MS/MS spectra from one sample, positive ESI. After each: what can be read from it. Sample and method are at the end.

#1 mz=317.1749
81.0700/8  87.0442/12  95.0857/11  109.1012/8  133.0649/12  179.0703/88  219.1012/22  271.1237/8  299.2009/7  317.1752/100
Likely formula C19H24O4 ([M+H]+, ion C19H25O4+). (p = 0.81). Observed at 4.6 min.
Peak formulas, by exact mass: 81.0700: C6H9+ | 87.0442: C4H7O2+ | 95.0857: C7H11+ | 109.1012: C8H13+ | 133.0649: C9H9O+ | 179.0703: C10H11O3+ | 219.1012: C13H15O3+ | 317.1752: C19H25O4+ (precursor)

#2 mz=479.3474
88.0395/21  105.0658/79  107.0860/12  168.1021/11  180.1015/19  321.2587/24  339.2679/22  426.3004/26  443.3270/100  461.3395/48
Likely formula C27H46N2O5 ([M+H]+, ion C27H47N2O5+). Class: Steroids and steroid derivatives. (p = 0.79). Observed at 3.9 min.
Peak formulas, by exact mass: 88.0395: C3H6NO2+ | 105.0658: C3H9N2O2+ | 107.0860: C8H11+ | 168.1021: C9H14NO2+ | 180.1015: C10H14NO2+ | 321.2587: C24H33+ | 339.2679: C24H35O+ | 426.3004: C27H40NO3+ | 443.3270: C27H43N2O3+ | 461.3395: C27H45N2O4+

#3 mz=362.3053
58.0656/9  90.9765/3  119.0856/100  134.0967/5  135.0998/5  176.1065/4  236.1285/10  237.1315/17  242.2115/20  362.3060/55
The ion is C23H40NO2+. (p = 0.98). Observed at 4.2 min.
Peak formulas, by exact mass: 58.0656: C3H8N+ | 119.0856: C9H11+ | 134.0967: C9H12N+ | 176.1065: C11H14NO+ | 242.2115: C14H28NO2+ | 362.3060: C23H40NO2+ (precursor)

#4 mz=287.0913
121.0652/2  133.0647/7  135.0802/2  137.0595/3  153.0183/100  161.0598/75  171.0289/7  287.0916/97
Putatively isosakuranetin (C16H14O5, [M+H]+): c1c(O)cc2c(c1O)C(=O)CC(c1ccc(OC)cc1)O2. Belongs to Phenylpropanoids and polyketides / Flavonoids. Observed at 4.4 min.
Peak formulas, by exact mass: 121.0652: C8H9O+ | 133.0647: C9H9O+ | 135.0802: C9H11O+ | 137.0595: C8H9O2+ | 153.0183: C7H5O4+ | 161.0598: C10H9O2+ | 171.0289: C7H7O5+ | 287.0916: C16H15O5+ (precursor)

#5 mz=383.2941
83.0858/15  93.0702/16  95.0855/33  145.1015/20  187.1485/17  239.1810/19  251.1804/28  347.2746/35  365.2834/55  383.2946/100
The ion is C26H39O2+. Class: Steroids and steroid derivatives. (p = 0.99). Observed at 3.9 min.
Peak formulas, by exact mass: 83.0858: C6H11+ | 93.0702: C7H9+ | 95.0855: C7H11+ | 145.1015: C11H13+ | 187.1485: C14H19+ | 251.1804: C19H23+ | 347.2746: C26H35+ | 365.2834: C26H37O+ | 383.2946: C26H39O2+ (precursor)

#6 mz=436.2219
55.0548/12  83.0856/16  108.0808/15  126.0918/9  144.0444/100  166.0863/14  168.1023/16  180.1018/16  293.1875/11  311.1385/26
The ion is C25H30N3O4+. Class: Indoles and derivatives. (p = 0.94). Observed at 3.8 min.
Peak formulas, by exact mass: 55.0548: C4H7+ | 83.0856: C6H11+ | 108.0808: C7H10N+ | 126.0918: C7H12NO+ | 144.0444: C9H6NO+ | 166.0863: C9H12NO2+ | 168.1023: C9H14NO2+ | 180.1018: C10H14NO2+ | 311.1385: C18H19N2O3+

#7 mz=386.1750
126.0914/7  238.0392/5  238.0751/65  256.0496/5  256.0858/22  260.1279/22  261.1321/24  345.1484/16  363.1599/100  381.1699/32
No confident match or formula. Observed at 3.6 min.

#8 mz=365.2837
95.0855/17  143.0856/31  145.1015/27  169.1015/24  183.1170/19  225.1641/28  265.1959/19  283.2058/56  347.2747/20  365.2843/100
The ion is C26H37O+. (p = 0.99). Observed at 3.9 min.
Peak formulas, by exact mass: 95.0855: C7H11+ | 143.0856: C11H11+ | 145.1015: C11H13+ | 169.1015: C13H13+ | 183.1170: C14H15+ | 225.1641: C17H21+ | 265.1959: C20H25+ | 283.2058: C20H27O+ | 347.2747: C26H35+ | 365.2843: C26H37O+ (precursor)

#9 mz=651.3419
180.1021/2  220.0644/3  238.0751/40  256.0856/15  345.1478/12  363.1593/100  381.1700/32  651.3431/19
No confident match or formula. Observed at 3.6 min.

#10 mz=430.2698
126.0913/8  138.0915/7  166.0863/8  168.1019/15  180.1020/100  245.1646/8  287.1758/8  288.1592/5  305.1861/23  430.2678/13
The ion is C24H36N3O4+. (p = 0.96). Observed at 3.9 min.
Peak formulas, by exact mass: 126.0913: C7H12NO+ | 138.0915: C8H12NO+ | 166.0863: C9H12NO2+ | 168.1019: C9H14NO2+ | 180.1020: C10H14NO2+ | 245.1646: C15H21N2O+ | 287.1758: C17H23N2O2+ | 288.1592: C17H22NO3+ | 305.1861: C17H25N2O3+ | 430.2678: C24H36N3O4+ (precursor)

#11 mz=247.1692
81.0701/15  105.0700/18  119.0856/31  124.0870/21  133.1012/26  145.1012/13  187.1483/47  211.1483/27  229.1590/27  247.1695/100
The ion is C16H23O2+. (p = 1.00). Observed at 4.9 min.
Peak formulas, by exact mass: 81.0701: C6H9+ | 105.0700: C8H9+ | 119.0856: C9H11+ | 133.1012: C10H13+ | 145.1012: C11H13+ | 187.1483: C14H19+ | 211.1483: C16H19+ | 229.1590: C16H21O+ | 247.1695: C16H23O2+ (precursor)

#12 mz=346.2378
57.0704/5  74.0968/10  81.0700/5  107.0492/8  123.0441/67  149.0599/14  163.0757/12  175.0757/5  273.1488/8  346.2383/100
Likely formula C21H31NO3 ([M+H]+, ion C21H32NO3+). Class: Phenols. (p = 0.95). Observed at 4.8 min.
Possible structures for C21H31NO3 [M+H]+ (probability): CC(C)CNC(=O)C=CC=CCCCCCCc1ccc(O)c(O)c1 (in silico) (21%) | none of these (79%)
Peak formulas, by exact mass: 57.0704: C4H9+ | 74.0968: C4H12N+ | 81.0700: C6H9+ | 107.0492: C7H7O+ | 123.0441: C7H7O2+ | 149.0599: C9H9O2+ | 163.0757: C10H11O2+ | 175.0757: C11H11O2+ | 273.1488: C17H21O3+ | 346.2383: C21H32NO3+ (precursor)

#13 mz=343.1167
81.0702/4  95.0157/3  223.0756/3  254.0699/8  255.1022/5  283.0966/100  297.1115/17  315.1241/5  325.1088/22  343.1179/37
The ion is C19H19O6+. (p = 1.00). Observed at 4.1 min.
Peak formulas, by exact mass: 255.1022: C16H15O3+ | 283.0966: C17H15O4+ | 297.1115: C18H17O4+ | 315.1241: C18H19O5+ | 343.1179: C19H19O6+ (precursor)

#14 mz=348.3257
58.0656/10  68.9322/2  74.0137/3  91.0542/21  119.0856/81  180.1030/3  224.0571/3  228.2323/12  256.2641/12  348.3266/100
The ion is C23H42NO+. Class: Benzene and substituted derivatives. (p = 0.99). Observed at 4.3 min.
Peak formulas, by exact mass: 58.0656: C3H8N+ | 91.0542: C7H7+ | 119.0856: C9H11+ | 228.2323: C14H30NO+ | 256.2641: C16H34NO+ | 348.3266: C23H42NO+ (precursor)

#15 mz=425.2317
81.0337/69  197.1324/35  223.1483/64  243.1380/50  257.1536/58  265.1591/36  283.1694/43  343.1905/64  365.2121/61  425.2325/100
The ion is C26H33O5+. (p = 0.94). Observed at 4.0 min.
Peak formulas, by exact mass: 81.0337: C5H5O+ | 197.1324: C15H17+ | 223.1483: C17H19+ | 243.1380: C16H19O2+ | 257.1536: C17H21O2+ | 265.1591: C19H21O+ | 283.1694: C19H23O2+ | 343.1905: C21H27O4+ | 365.2121: C24H29O3+ | 425.2325: C26H33O5+ (precursor)

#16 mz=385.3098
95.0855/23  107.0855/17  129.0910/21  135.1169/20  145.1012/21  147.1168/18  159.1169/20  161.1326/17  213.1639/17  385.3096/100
The ion is C26H41O2+. Class: Steroids and steroid derivatives. (p = 1.00). Observed at 4.2 min.
Peak formulas, by exact mass: 95.0855: C7H11+ | 107.0855: C8H11+ | 129.0910: C7H13O2+ | 135.1169: C10H15+ | 145.1012: C11H13+ | 147.1168: C11H15+ | 159.1169: C12H15+ | 161.1326: C12H17+ | 213.1639: C16H21+ | 385.3096: C26H41O2+ (precursor)

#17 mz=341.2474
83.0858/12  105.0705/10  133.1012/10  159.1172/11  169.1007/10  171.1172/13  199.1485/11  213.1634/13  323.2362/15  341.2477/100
The ion is C23H33O2+. (p = 0.99). Observed at 4.0 min.
Peak formulas, by exact mass: 83.0858: C6H11+ | 105.0705: C8H9+ | 133.1012: C10H13+ | 159.1172: C12H15+ | 169.1007: C13H13+ | 171.1172: C13H15+ | 199.1485: C15H19+ | 213.1634: C16H21+ | 323.2362: C23H31O+ | 341.2477: C23H33O2+ (precursor)

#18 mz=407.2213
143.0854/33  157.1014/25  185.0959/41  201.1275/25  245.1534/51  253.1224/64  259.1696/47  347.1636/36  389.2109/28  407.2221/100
The ion is C26H31O4+. (p = 0.99). Observed at 4.2 min.
Possible structures for C26H30O4 [M+H]+ (probability): CC1(C)C(=O)C=CC2(C)C3=CCC4(C)C(c5ccoc5)CC5OC54C3(C)C(=O)CC12 (21%) | CC1(C)C(=O)C=CC2(C)C1=C(O)C(=O)C1(C)C3=CCC(c4ccoc4)C3(C)CCC21 (17%) | CC12C=CC(=O)C3(C)C4=CCC5(C)C(=CCC5c5ccoc5)C4(C)C(O)C(OC1)C23 (4%) | none of these (58%)
Peak formulas, by exact mass: 143.0854: C11H11+ | 157.1014: C12H13+ | 185.0959: C13H13O+ | 201.1275: C14H17O+ | 245.1534: C16H21O2+ | 253.1224: C17H17O2+ | 259.1696: C17H23O2+ | 347.1636: C23H23O3+ | 389.2109: C26H29O3+ | 407.2221: C26H31O4+ (precursor)

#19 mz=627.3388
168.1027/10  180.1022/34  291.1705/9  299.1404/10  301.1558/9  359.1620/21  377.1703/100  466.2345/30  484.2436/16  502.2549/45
Likely formula C33H46N4O8 ([M+H]+, ion C33H47N4O8+). Class: Tetrapyrroles and derivatives. (p = 0.91). Observed at 3.7 min.
Peak formulas, by exact mass: 168.1027: C9H14NO2+ | 180.1022: C10H14NO2+ | 291.1705: C16H23N2O3+ | 299.1404: C17H19N2O3+ | 301.1558: C17H21N2O3+ | 359.1620: C22H21N3O2+• | 377.1703: C19H25N2O6+ | 466.2345: C26H32N3O5+ | 484.2436: C26H34N3O6+ | 502.2549: C26H36N3O7+

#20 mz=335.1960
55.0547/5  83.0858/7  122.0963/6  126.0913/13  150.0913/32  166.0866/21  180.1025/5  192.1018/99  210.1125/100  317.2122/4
Ion formula probably C18H27N2O4+. (p = 0.50). Observed at 4.1 min.
Peak formulas, by exact mass: 55.0547: C4H7+ | 83.0858: C6H11+ | 122.0963: C8H12N+ | 126.0913: C7H12NO+ | 150.0913: C9H12NO+ | 166.0866: C9H12NO2+ | 180.1025: C10H14NO2+ | 192.1018: C11H14NO2+ | 210.1125: C11H16NO3+

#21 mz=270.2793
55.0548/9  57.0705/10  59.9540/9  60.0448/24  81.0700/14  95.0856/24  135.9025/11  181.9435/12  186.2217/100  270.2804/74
Likely formula C17H35NO ([M+H]+, ion C17H36NO+). (p = 0.80). Observed at 4.8 min.
Possible structures for C17H35NO [M+H]+ (probability): 2-aminoheptadec-3-en-1-ol, CCCCCCCCCCCCCC=CC(N)CO (13%) | none of these (87%)
Peak formulas, by exact mass: 55.0548: C4H7+ | 57.0705: C4H9+ | 60.0448: C2H6NO+ | 81.0700: C6H9+ | 95.0856: C7H11+ | 186.2217: C12H28N+ | 270.2804: C17H36NO+ (precursor)

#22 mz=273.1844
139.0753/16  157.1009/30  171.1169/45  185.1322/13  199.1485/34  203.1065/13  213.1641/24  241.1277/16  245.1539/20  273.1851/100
The ion is C18H25O2+. (p = 0.98). Observed at 4.0 min.
Peak formulas, by exact mass: 139.0753: C8H11O2+ | 157.1009: C12H13+ | 171.1169: C13H15+ | 185.1322: C14H17+ | 199.1485: C15H19+ | 203.1065: C13H15O2+ | 213.1641: C16H21+ | 245.1539: C16H21O2+ | 273.1851: C18H25O2+ (precursor)

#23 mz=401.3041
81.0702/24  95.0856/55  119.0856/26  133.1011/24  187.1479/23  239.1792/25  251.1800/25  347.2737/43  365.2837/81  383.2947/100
The ion is C26H41O3+. Class: Steroids and steroid derivatives. (p = 1.00). Observed at 3.9 min.
Peak formulas, by exact mass: 81.0702: C6H9+ | 95.0856: C7H11+ | 119.0856: C9H11+ | 133.1011: C10H13+ | 187.1479: C14H19+ | 239.1792: C18H23+ | 347.2737: C26H35+ | 365.2837: C26H37O+ | 383.2947: C26H39O2+

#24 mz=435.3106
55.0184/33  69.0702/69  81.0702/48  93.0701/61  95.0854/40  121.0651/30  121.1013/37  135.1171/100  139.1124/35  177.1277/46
The ion is C26H43O5+. (p = 0.92). Observed at 5.0 min.
Peak formulas, by exact mass: 55.0184: C3H3O+ | 69.0702: C5H9+ | 81.0702: C6H9+ | 93.0701: C7H9+ | 95.0854: C7H11+ | 121.0651: C8H9O+ | 121.1013: C9H13+ | 135.1171: C10H15+ | 139.1124: C9H15O+ | 177.1277: C12H17O+

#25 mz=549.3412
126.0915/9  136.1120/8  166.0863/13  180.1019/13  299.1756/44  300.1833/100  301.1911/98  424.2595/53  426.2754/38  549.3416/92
Likely formula C32H44N4O4 ([M+H]+, ion C32H45N4O4+). Class: Tetrapyrroles and derivatives. (p = 0.92). Observed at 3.7 min.
Peak formulas, by exact mass: 126.0915: C7H12NO+ | 136.1120: C9H14N+ | 166.0863: C9H12NO2+ | 180.1019: C10H14NO2+ | 299.1756: C18H23N2O2+ | 300.1833: C18H24N2O2+• | 301.1911: C18H25N2O2+ | 424.2595: C25H34N3O3+ | 426.2754: C25H36N3O3+ | 549.3416: C32H45N4O4+ (precursor)

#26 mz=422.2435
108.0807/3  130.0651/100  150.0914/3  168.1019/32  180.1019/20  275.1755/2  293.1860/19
Likely formula C25H31N3O3 ([M+H]+, ion C25H32N3O3+). (p = 0.90). Observed at 4.2 min.
Peak formulas, by exact mass: 130.0651: C9H8N+ | 168.1019: C9H14NO2+ | 180.1019: C10H14NO2+ | 293.1860: C16H25N2O3+

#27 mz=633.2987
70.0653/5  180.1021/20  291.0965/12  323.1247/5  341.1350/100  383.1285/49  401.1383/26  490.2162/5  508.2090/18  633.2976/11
Not annotated. Observed at 3.4 min.

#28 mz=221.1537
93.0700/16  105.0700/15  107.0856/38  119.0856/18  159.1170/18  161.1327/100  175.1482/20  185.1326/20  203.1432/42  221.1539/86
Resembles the [M+H-H2O]+ spectrum of Walleminone (C=C1CC(O)C(O)C(C)C(=O)CC2C1CC2(C)C, m/z 235.1693); the precursor differs by -CH2. That gives C14H21O2+. The scaffold is a hypothesis. Observed at 4.9 min.
Peak formulas, by exact mass: 93.0700: C7H9+ | 105.0700: C8H9+ | 107.0856: C8H11+ | 119.0856: C9H11+ | 159.1170: C12H15+ | 161.1327: C12H17+ | 175.1482: C13H19+ | 185.1326: C14H17+ | 203.1432: C14H19O+ | 221.1539: C14H21O2+ (precursor)

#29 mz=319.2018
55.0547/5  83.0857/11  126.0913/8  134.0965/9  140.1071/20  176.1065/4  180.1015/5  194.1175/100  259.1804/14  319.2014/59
Ion C18H27N2O3+; neutral C18H26N2O3, RDBE 7; structure open. Observed at 3.5 min.
Peak formulas, by exact mass: 55.0547: C4H7+ | 83.0857: C6H11+ | 126.0913: C7H12NO+ | 134.0965: C9H12N+ | 140.1071: C8H14NO+ | 176.1065: C11H14NO+ | 180.1015: C10H14NO2+ | 194.1175: C11H16NO2+ | 259.1804: C16H23N2O+ | 319.2014: C18H27N2O3+ (precursor)

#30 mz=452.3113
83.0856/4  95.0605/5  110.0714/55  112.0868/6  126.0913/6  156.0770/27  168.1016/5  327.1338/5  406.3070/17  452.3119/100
Likely formula C24H41N3O5 ([M+H]+, ion C24H42N3O5+). Class: Carboxylic acids and derivatives. (p = 0.92). Observed at 3.5 min.
Possible structures for C24H41N3O5 [M+H]+ (probability): O=C(O)CCCCCCCCCCCCCCCCC(=O)NC(Cc1cnc[nH]1)C(=O)O (in silico) (12%) | O=C(CCCCCCCC1OC1CCCCCCCCO)NC(Cc1cnc[nH]1)C(=O)O (in silico) (4%) | none of these (84%)
Peak formulas, by exact mass: 83.0856: C6H11+ | 95.0605: C5H7N2+ | 110.0714: C5H8N3+ | 112.0868: C5H10N3+ | 126.0913: C7H12NO+ | 156.0770: C6H10N3O2+ | 168.1016: C9H14NO2+ | 406.3070: C23H40N3O3+ | 452.3119: C24H42N3O5+ (precursor)

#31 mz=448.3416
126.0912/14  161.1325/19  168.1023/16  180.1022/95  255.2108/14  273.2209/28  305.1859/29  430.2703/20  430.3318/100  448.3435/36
The ion is C27H46NO4+. Class: Steroids and steroid derivatives. (p = 0.99). Observed at 3.7 min.
Peak formulas, by exact mass: 126.0912: C7H12NO+ | 161.1325: C12H17+ | 168.1023: C9H14NO2+ | 180.1022: C10H14NO2+ | 255.2108: C19H27+ | 273.2209: C19H29O+ | 430.3318: C27H44NO3+ | 448.3435: C27H46NO4+ (precursor)

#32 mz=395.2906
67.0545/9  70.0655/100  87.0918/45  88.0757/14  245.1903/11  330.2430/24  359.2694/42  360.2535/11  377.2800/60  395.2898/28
Likely formula C22H38N2O4 ([M+H]+, ion C22H39N2O4+). (p = 0.84). Observed at 3.9 min.
Peak formulas, by exact mass: 67.0545: C5H7+ | 70.0655: C4H8N+ | 87.0918: C4H11N2+ | 88.0757: C4H10NO+ | 245.1903: C17H25O+ | 330.2430: C21H32NO2+ | 359.2694: C22H35N2O2+ | 360.2535: C22H34NO3+ | 377.2800: C22H37N2O3+ | 395.2898: C22H39N2O4+ (precursor)

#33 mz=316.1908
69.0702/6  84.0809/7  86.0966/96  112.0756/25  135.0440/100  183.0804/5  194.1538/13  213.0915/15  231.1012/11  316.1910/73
Tentative: piperettine (C19H25NO3, [M+H]+), O=C(CCCCC=Cc1ccc2c(c1)OCO2)N1CCCCC1, or a close isomer. Compound class: Organoheterocyclic compounds > Benzodioxoles. Observed at 5.1 min.
Peak formulas, by exact mass: 84.0809: C5H10N+ | 86.0966: C5H12N+ | 112.0756: C6H10NO+ | 135.0440: C8H7O2+ | 194.1538: C12H20NO+ | 213.0915: C14H13O2+ | 231.1012: C14H15O3+ | 316.1910: C19H26NO3+ (precursor)

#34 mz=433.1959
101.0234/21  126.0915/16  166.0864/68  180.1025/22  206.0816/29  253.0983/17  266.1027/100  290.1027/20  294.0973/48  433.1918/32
The ion is C22H29N2O7+. (p = 0.98). Observed at 3.5 min.
Peak formulas, by exact mass: 101.0234: C4H5O3+ | 126.0915: C7H12NO+ | 166.0864: C9H12NO2+ | 180.1025: C10H14NO2+ | 206.0816: C11H12NO3+ | 253.0983: C15H13N2O2+ | 266.1027: C13H16NO5+ | 290.1027: C15H16NO5+ | 294.0973: C14H16NO6+

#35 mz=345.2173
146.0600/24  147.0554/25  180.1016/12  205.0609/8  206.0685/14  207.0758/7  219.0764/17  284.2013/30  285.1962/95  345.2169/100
Likely formula C20H28N2O3 ([M+H]+, ion C20H29N2O3+). (p = 0.84). Observed at 4.4 min.
Peak formulas, by exact mass: 146.0600: C9H8NO+ | 147.0554: C8H7N2O+ | 180.1016: C10H14NO2+ | 205.0609: C10H9N2O3+ | 206.0685: C10H10N2O3+• | 207.0758: C10H11N2O3+ | 219.0764: C11H11N2O3+ | 284.2013: C19H26NO+ | 285.1962: C18H25N2O+ | 345.2169: C20H29N2O3+ (precursor)

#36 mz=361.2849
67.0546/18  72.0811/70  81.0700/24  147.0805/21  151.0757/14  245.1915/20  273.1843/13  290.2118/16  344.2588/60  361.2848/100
The ion is C22H37N2O2+. (p = 0.99). Observed at 4.0 min.
Peak formulas, by exact mass: 67.0546: C5H7+ | 72.0811: C4H10N+ | 81.0700: C6H9+ | 147.0805: C10H11O+ | 151.0757: C9H11O2+ | 273.1843: C18H25O2+ | 290.2118: C18H28NO2+ | 344.2588: C22H34NO2+ | 361.2848: C22H37N2O2+ (precursor)

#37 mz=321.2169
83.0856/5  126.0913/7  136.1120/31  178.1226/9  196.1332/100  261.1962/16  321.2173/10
Ion formula probably C18H29N2O3+. (p = 0.81). Observed at 3.8 min.
Peak formulas, by exact mass: 83.0856: C6H11+ | 126.0913: C7H12NO+ | 136.1120: C9H14N+ | 178.1226: C11H16NO+ | 196.1332: C11H18NO2+ | 261.1962: C16H25N2O+ | 321.2173: C18H29N2O3+ (precursor)

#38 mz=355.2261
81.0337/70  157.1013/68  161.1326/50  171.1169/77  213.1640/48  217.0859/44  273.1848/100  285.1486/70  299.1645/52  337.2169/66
The ion is C23H31O3+. (p = 0.98). Observed at 4.0 min.
Peak formulas, by exact mass: 81.0337: C5H5O+ | 157.1013: C12H13+ | 161.1326: C12H17+ | 171.1169: C13H15+ | 213.1640: C16H21+ | 217.0859: C13H13O3+ | 273.1848: C18H25O2+ | 285.1486: C18H21O3+ | 299.1645: C19H23O3+ | 337.2169: C23H29O2+

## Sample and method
Source: Homo sapiens
Acquired on: Q Exactive
Time: 14 days before diet
Clinical group: rheumatoid arthritis
Material: feces
Treatment: Rox diet
Study: Pilot Data - Human Rheumatoid arthritis
